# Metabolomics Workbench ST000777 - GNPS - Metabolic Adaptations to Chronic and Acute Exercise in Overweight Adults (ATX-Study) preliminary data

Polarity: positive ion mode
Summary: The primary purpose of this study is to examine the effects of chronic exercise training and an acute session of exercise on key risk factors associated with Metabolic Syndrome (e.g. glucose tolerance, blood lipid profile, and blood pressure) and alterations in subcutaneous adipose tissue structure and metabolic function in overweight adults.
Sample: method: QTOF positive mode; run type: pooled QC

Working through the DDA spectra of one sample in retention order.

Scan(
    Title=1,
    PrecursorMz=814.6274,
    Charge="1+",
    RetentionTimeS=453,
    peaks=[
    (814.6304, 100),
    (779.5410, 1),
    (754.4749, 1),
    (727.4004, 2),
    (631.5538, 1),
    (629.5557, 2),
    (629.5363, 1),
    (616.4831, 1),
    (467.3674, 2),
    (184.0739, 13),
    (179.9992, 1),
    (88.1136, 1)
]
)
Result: [M+H]+ of PC 38:2, C46H88NO8P (rule-based lipid annotation).
Annotated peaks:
184.0739 C5H15NO4P+
467.3674 C28H52O3P+
814.6304 C46H89NO8P+ (precursor)

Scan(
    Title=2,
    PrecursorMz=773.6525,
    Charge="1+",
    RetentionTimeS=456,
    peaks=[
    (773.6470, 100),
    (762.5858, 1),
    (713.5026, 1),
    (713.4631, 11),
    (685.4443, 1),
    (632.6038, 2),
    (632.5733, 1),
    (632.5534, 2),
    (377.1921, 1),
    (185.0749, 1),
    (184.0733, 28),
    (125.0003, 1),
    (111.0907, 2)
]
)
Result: sphingomyelin; SM 39:1;O2; C44H89N2O6P; [M+H]+.
Annotated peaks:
111.0907 C6H11N2+
184.0733 C5H15NO4P+
632.5733 C37H79NO4P+
773.6470 C44H90N2O6P+ (precursor)

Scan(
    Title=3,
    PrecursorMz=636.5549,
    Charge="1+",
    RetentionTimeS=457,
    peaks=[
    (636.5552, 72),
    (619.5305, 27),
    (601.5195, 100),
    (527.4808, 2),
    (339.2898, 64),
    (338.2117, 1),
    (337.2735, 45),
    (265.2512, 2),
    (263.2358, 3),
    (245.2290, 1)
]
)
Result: DG 18:1_18:2, C39H70O5, [M+NH4]+; diacylglycerol by its class-specific fragments. Double-bond positions are not determined.
Annotated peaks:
337.2735 C21H37O3+
339.2898 C21H39O3+
601.5195 C39H69O4+
619.5305 C39H71O5+
636.5552 C39H74NO5+ (precursor)

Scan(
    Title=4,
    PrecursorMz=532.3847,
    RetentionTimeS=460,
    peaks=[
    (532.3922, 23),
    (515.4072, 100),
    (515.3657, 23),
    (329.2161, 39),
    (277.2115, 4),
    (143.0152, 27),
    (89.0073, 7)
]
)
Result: Unknown.

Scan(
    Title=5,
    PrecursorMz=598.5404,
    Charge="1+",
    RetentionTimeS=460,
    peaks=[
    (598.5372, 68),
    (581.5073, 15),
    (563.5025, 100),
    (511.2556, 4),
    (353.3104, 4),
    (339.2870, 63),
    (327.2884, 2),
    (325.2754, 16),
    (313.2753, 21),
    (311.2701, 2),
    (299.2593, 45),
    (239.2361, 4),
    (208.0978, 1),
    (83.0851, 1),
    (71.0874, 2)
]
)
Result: diacylglycerol; DG 33:1; C36H68O5; [M+NH4]+. Sum composition; the individual chains are not resolved.
Annotated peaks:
239.2361 C16H31O+
299.2593 C18H35O3+
313.2753 C19H37O3+
325.2754 C20H37O3+
563.5025 C36H67O4+
598.5372 C36H72NO5+ (precursor)

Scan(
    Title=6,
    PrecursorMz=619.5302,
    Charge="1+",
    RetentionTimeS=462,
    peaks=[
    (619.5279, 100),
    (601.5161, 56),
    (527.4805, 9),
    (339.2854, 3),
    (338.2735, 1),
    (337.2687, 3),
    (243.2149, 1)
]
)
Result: Ion C39H71O5+, likely [M+H]+ of C39H70O5; structure open. Class: Glycerolipids. (p = 0.98).
Annotated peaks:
527.4805 C36H63O2+
601.5161 C39H69O4+
619.5279 C39H71O5+ (precursor)

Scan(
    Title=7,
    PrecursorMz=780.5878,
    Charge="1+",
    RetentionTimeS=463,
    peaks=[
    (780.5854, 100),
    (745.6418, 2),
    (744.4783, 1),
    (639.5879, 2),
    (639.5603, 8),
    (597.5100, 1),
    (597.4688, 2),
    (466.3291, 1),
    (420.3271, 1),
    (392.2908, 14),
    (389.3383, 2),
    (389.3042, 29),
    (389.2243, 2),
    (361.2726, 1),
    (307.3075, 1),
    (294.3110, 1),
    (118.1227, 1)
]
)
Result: Composition C45H83NO7P+; not identified further. Class: Glycerophospholipids. (p = 1.00).
Annotated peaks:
118.1227 C6H16NO+
389.3042 C25H41O3+
392.2908 C20H43NO4P+
466.3291 C23H49NO6P+
780.5854 C45H83NO7P+ (precursor)

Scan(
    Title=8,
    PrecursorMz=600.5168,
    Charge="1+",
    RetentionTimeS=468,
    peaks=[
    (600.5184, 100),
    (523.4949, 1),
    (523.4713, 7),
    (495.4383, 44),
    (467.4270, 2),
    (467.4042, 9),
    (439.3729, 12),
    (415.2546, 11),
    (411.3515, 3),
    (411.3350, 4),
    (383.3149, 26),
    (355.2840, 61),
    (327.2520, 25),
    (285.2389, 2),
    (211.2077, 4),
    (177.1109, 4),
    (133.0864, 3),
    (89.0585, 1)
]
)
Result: Ion C35H70NO6+, likely [M+NH4]+ of C35H66O6; structure open. Class: Glycerolipids. (p = 0.97).
Annotated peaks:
327.2520 C19H35O4+
355.2840 C21H39O4+
383.3149 C23H43O4+
495.4383 C31H59O4+
523.4713 C33H63O4+
600.5184 C35H70NO6+ (precursor)

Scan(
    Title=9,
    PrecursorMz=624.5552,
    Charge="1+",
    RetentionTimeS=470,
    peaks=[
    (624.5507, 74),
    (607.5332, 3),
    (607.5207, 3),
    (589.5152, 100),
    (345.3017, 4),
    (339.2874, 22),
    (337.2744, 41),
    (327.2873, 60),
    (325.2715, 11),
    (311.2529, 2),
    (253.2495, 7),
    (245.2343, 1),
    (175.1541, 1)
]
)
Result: [M+NH4]+ of DG 35:2, C38H70O5 (rule-based lipid annotation).
Annotated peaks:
337.2744 C21H37O3+
345.3017 C20H41O4+
624.5507 C38H74NO5+ (precursor)

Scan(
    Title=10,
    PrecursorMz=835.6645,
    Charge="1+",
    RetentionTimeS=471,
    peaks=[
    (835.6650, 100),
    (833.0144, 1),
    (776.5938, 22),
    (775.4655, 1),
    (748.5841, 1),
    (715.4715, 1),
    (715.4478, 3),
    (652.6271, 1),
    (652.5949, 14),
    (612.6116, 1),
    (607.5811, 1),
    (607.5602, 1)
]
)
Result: Lipid SM 42:2;O2 (C47H93N2O6P, [M+Na]+); chains and positions are not fixed. (p = 0.93).
Annotated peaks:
776.5938 C44H84NNaO6P+
835.6650 C47H93N2NaO6P+ (precursor)

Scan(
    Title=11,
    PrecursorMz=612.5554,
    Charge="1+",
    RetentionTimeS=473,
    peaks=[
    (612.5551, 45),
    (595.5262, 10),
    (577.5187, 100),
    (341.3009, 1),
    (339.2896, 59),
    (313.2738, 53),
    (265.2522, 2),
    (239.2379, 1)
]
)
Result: [M+NH4]+ of DG 16:0_18:1, C37H70O5 (rule-based lipid annotation).
Annotated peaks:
313.2738 C19H37O3+
339.2896 C21H39O3+
577.5187 C37H69O4+
612.5551 C37H74NO5+ (precursor)

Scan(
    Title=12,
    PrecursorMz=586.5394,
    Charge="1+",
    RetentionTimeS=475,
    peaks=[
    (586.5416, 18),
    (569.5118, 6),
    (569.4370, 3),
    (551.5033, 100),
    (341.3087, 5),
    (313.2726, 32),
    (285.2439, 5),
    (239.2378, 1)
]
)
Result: Lipid: DG 16:0_16:0 (C35H68O5, [M+NH4]+).
Annotated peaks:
285.2439 C17H33O3+
313.2726 C19H37O3+
551.5033 C35H67O4+
569.5118 C35H69O5+
586.5416 C35H72NO5+ (precursor)
